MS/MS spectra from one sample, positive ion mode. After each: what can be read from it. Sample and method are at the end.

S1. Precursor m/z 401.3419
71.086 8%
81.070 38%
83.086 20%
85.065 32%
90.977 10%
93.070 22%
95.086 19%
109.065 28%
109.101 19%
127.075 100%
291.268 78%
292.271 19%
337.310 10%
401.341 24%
Ion formula C27H45O2+; adduct and structure open. Eluted at 330 s.
Peaks: 71.086 C5H11+ | 81.070 C6H9+ | 83.086 C6H11+ | 85.065 C5H9O+ | 93.070 C7H9+ | 95.086 C7H11+ | 109.065 C7H9O+ | 109.101 C8H13+ | 127.075 C7H11O2+ | 291.268 C20H35O+ | 337.310 C22H41O2+ | 401.341 C27H45O2+ (precursor)

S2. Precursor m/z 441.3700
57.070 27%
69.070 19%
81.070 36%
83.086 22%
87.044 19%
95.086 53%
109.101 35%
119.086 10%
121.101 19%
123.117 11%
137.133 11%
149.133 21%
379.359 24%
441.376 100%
C30H49O2+; most likely C30H48O2 as [M+H]+. No structure assigned. Eluted at 331 s.
Peaks: 57.070 C4H9+ | 69.070 C5H9+ | 81.070 C6H9+ | 83.086 C6H11+ | 87.044 C4H7O2+ | 95.086 C7H11+ | 109.101 C8H13+ | 119.086 C9H11+ | 123.117 C9H15+ | 137.133 C10H17+ | 149.133 C11H17+ | 441.376 C30H49O2+ (precursor)

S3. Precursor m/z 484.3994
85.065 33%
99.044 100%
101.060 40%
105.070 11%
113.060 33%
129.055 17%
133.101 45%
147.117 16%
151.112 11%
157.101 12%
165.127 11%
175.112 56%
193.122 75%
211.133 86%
C28H54NO5+; most likely C28H50O5 as [M+NH4]+. No structure assigned. Eluted at 335 s.
Peaks: 85.065 C5H9O+ | 99.044 C5H7O2+ | 101.060 C5H9O2+ | 105.070 C8H9+ | 113.060 C6H9O2+ | 129.055 C6H9O3+ | 147.117 C11H15+ | 151.112 C10H15O+ | 157.101 C12H13+ | 165.127 C11H17O+ | 175.112 C12H15O+ | 193.122 C12H17O2+ | 211.133 C12H19O3+

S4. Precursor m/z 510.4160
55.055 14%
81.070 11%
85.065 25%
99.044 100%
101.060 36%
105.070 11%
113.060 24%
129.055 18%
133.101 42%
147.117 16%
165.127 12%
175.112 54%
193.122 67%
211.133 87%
C30H56NO5+; most likely C30H52O5 as [M+NH4]+. No structure assigned. Eluted at 336 s.
Peaks: 55.055 C4H7+ | 81.070 C6H9+ | 85.065 C5H9O+ | 99.044 C5H7O2+ | 101.060 C5H9O2+ | 105.070 C8H9+ | 113.060 C6H9O2+ | 129.055 C6H9O3+ | 147.117 C11H15+ | 165.127 C11H17O+ | 175.112 C12H15O+ | 193.122 C12H17O2+ | 211.133 C12H19O3+

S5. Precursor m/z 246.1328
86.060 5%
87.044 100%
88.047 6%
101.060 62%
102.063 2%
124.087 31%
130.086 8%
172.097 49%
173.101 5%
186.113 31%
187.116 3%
C11H20NO5+; most likely C11H19NO5 as [M+H]+. No structure assigned. Eluted at 337 s.
Candidates for C11H19NO5 [M+H]+, with the chance of each: 14% CCC(=O)OCCN(CCOC(C)=O)C(C)=O (in silico) | 5% CCC(=O)N(CCOC(C)=O)CCOC(C)=O (in silico) | 81% something else
Peaks: 86.060 C4H8NO+ | 87.044 C4H7O2+ | 101.060 C5H9O2+ | 130.086 C6H12NO2+ | 172.097 C8H14NO3+ | 186.113 C9H16NO3+

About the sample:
Species: Homo sapiens
Acquired on: Q Exactive
Study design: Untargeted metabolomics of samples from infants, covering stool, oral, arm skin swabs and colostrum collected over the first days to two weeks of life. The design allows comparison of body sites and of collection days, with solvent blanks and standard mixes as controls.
Time: day 2
Material: oral cavity swab
Extract: ethanol-water (9:1)
Method: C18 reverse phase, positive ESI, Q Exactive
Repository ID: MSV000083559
